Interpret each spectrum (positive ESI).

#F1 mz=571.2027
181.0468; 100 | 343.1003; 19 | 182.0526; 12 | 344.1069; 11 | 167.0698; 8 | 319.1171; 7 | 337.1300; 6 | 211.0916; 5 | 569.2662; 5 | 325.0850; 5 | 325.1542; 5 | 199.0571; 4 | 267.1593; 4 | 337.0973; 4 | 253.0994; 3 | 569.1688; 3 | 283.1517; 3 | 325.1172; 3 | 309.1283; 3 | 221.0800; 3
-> Likely formula C26H34O14 ([M+H]+, ion C26H35O14+). It comes off at 2.5 min.
Annotated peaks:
  343.1003 = C15H19O9+
  337.1300 = C17H21O7+
  325.1542 = C24H21O+
  319.1171 = C17H19O6+
  199.0571 = C9H11O5+
  181.0468 = C9H9O4+
  167.0698 = C9H11O3+

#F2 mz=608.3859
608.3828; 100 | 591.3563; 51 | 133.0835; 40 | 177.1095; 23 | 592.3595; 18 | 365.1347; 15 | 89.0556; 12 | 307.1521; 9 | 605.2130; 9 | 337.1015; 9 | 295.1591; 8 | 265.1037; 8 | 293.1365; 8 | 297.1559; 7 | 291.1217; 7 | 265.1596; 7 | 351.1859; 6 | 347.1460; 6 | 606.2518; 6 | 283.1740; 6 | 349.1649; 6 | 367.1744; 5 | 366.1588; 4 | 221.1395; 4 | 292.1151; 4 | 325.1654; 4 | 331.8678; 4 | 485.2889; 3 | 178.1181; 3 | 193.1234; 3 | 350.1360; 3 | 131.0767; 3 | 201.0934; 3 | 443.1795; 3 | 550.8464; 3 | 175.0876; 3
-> [M+NH4]+ of C26H54O14: HO-PEG13-OH, OCCOCCOCCOCCOCCOCCOCCOCCOCCOCCOCCOCCOCCO. It comes off at 2.7 min.
Structure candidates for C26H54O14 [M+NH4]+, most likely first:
  HO-PEG13-OH, OCCOCCOCCOCCOCCOCCOCCOCCOCCOCCOCCOCCOCCO, p=100%
  something else, p=0%
Annotated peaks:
  608.3828 = C26H58NO14+ precursor
  591.3563 = C26H55O14+ (NH3 lost)
  307.1521 = C17H23O5+
  293.1365 = C16H21O5+
  292.1151 = C15H18NO5+
  291.1217 = C16H19O5+
  283.1740 = C12H27O7+
  265.1596 = C19H21O+
  265.1037 = C14H17O5+
  193.1234 = C12H17O2+
  177.1095 = C8H17O4+

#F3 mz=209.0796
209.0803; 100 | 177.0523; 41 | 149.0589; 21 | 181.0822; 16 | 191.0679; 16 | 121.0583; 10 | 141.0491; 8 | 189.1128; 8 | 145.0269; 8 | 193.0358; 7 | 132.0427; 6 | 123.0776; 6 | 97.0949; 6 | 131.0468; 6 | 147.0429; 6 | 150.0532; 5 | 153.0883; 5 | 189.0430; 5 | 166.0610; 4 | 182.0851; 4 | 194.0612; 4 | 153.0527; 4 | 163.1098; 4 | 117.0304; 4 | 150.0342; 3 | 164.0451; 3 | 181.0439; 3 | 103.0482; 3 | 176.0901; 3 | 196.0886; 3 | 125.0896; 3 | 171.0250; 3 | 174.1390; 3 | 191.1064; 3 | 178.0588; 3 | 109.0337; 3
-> Ion formula C11H13O4+; adduct and structure open. It comes off at 2.8 min.
Annotated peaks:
  209.0803 = C11H13O4+ precursor
  191.0679 = C11H11O3+ (H2O lost)
  177.0523 = C10H9O3+ (CH4O lost)
  153.0527 = C8H9O3+ (C3H4O lost)
  149.0589 = C9H9O2+ (C2H4O2 lost)
  147.0429 = C9H7O2+ (C2H6O2 lost)
  145.0269 = C9H5O2+ (C2H8O2 lost)

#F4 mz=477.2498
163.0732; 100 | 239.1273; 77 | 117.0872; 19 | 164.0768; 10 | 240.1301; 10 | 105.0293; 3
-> Ion formula C26H37O8+; adduct and structure open. Likely class: Benzene and substituted derivatives. It comes off at 3.4 min.
Annotated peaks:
  239.1273 = C13H19O4+
  163.0732 = C10H11O2+

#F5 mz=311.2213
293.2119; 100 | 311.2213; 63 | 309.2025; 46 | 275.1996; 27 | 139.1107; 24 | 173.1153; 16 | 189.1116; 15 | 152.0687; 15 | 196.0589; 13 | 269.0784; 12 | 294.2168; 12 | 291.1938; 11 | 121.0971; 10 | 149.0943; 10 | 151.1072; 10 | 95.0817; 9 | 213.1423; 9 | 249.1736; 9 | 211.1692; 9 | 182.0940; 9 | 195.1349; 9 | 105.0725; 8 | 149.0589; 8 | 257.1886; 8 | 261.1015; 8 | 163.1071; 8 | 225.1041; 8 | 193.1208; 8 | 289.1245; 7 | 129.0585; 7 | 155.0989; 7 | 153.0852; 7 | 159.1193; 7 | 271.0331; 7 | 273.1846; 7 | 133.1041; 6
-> Ion formula C18H31O4+; adduct and structure open. It comes off at 3.5 min.
Annotated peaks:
  311.2213 = C18H31O4+ precursor
  293.2119 = C18H29O3+ (H2O lost)
  275.1996 = C18H27O2+ (2 H2O lost)
  257.1886 = C18H25O+ (3 H2O lost)
  211.1692 = C13H23O2+
  193.1208 = C12H17O2+
  189.1116 = C9H17O4+
  173.1153 = C9H17O3+
  149.0943 = C10H13O+
  149.0589 = C9H9O2+
  139.1107 = C9H15O+

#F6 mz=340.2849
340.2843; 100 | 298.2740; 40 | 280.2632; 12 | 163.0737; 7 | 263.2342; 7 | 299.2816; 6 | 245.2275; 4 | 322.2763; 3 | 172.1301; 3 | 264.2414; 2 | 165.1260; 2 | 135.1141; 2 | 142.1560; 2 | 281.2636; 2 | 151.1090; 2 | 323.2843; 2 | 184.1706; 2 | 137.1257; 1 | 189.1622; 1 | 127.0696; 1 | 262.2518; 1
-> Ion formula C20H38NO3+; adduct and structure open. It comes off at 5.0 min.
Annotated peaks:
  340.2843 = C20H38NO3+ precursor
  298.2740 = C18H36NO2+ (C2H2O lost)
  280.2632 = C18H34NO+ (C2H4O2 lost)
  263.2342 = C18H31O+ (C2H7NO2 lost)
  245.2275 = C18H29+ (C2H9NO3 lost)
  165.1260 = C11H17O+
  163.0737 = C10H11O2+

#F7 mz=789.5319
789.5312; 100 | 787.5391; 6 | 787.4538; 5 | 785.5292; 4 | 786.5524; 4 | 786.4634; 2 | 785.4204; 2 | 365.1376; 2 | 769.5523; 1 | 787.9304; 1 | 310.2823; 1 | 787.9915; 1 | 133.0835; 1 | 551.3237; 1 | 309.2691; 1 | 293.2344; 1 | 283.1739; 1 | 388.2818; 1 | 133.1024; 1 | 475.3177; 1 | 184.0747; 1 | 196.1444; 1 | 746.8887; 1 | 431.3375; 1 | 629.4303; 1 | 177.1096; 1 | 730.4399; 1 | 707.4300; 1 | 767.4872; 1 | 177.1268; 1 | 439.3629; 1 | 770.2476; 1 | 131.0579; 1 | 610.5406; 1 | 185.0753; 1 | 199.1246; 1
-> No confident match or formula. It comes off at 5.5 min.

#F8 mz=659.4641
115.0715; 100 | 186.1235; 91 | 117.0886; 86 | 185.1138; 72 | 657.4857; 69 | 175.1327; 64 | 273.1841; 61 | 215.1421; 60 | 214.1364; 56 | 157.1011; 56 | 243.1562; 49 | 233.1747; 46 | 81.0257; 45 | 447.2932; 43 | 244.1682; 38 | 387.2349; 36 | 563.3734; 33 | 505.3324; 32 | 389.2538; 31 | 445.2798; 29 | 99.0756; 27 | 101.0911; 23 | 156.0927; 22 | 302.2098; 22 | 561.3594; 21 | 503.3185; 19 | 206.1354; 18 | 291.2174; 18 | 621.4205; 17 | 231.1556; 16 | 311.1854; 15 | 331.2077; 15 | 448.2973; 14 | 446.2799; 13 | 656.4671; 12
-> Level 4: C34H62F3N6OS+. It comes off at 5.7 min.
Annotated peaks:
  563.3734 = C27H50F3N6OS+ (C7H12 lost)
  505.3324 = C24H44F3N6S+
  447.2932 = C22H41F2N4OS+
  446.2799 = C23H39F3N3S+
  302.2098 = C17H27F3N+
  244.1682 = C16H22NO+
  214.1364 = C10H20N3S+
  175.1327 = C7H16FN4+

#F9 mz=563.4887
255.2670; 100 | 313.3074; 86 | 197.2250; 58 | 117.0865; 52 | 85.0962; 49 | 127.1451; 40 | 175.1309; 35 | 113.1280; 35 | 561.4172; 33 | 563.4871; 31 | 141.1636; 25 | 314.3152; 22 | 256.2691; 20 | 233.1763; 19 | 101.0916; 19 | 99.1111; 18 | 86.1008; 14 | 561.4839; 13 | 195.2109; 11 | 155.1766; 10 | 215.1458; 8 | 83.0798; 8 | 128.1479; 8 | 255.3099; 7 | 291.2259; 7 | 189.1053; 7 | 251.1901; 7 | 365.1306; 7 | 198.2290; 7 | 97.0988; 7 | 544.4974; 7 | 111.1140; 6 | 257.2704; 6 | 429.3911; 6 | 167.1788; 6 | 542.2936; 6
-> Likely formula C32H66O7 ([M+H]+, ion C32H67O7+). Likely class: Organooxygen compounds. It comes off at 6.4 min.
Structure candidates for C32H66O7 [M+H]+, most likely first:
  CCCCCCCCCCCCCCOCC(C)OCC(C)OCC(C)OCC(C)OCC(C)OCC(C)O (in silico), p=19%
  something else, p=81%
Annotated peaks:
  429.3911 = C26H53O4+
  313.3074 = C20H41O2+
  255.2670 = C17H35O+
  197.2250 = C14H29+
  195.2109 = C14H27+
  175.1309 = C9H19O3+
  167.1788 = C12H23+
  141.1636 = C10H21+

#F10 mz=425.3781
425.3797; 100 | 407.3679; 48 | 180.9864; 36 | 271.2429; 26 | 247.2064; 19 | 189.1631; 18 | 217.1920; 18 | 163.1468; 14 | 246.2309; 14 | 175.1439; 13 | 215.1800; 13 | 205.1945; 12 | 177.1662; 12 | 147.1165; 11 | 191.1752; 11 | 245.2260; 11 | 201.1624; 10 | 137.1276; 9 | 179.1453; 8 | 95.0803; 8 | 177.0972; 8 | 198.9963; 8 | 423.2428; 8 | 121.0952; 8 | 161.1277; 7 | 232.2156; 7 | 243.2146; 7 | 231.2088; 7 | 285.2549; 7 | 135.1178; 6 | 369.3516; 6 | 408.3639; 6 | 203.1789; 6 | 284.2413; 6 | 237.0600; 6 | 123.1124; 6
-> Ion formula C30H49O+; adduct and structure open. Likely class: Prenol lipids. It comes off at 6.5 min.
Structure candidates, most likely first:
  Protopanaxadiol, CC(C)=CCCC(C)(O)C1CCC2(C)C1C(O)CC1C3(C)CCC(O)C(C)(C)C3CCC12C as [M+H-2H2O]+, p=28%
  Faradiol, CC1=CCC2(C)C(O)CC3(C)C(CCC4C5(C)CCC(O)C(C)(C)C5CCC43C)C2C1C as [M+H-H2O]+, p=4%
  something else, p=68%
Annotated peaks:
  425.3797 = C30H49O+ precursor
  407.3679 = C30H47+ (H2O lost)
  369.3516 = C27H45+ (C3H4O lost)
  285.2549 = C21H33+
  271.2429 = C20H31+
  247.2064 = C17H27O+
  245.2260 = C18H29+
  231.2088 = C17H27+
  217.1920 = C16H25+
  215.1800 = C16H23+
  205.1945 = C15H25+
  203.1789 = C15H23+
  201.1624 = C15H21+
  189.1631 = C14H21+
  163.1468 = C12H19+
  147.1165 = C11H15+
  135.1178 = C10H15+

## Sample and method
Source: Homo sapiens
Acquired on: maXis
Study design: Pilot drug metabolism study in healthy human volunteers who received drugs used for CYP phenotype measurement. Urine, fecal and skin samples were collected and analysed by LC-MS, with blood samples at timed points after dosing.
Sample: clinical group: healthy; material: skin
Title: DrugMetabolism
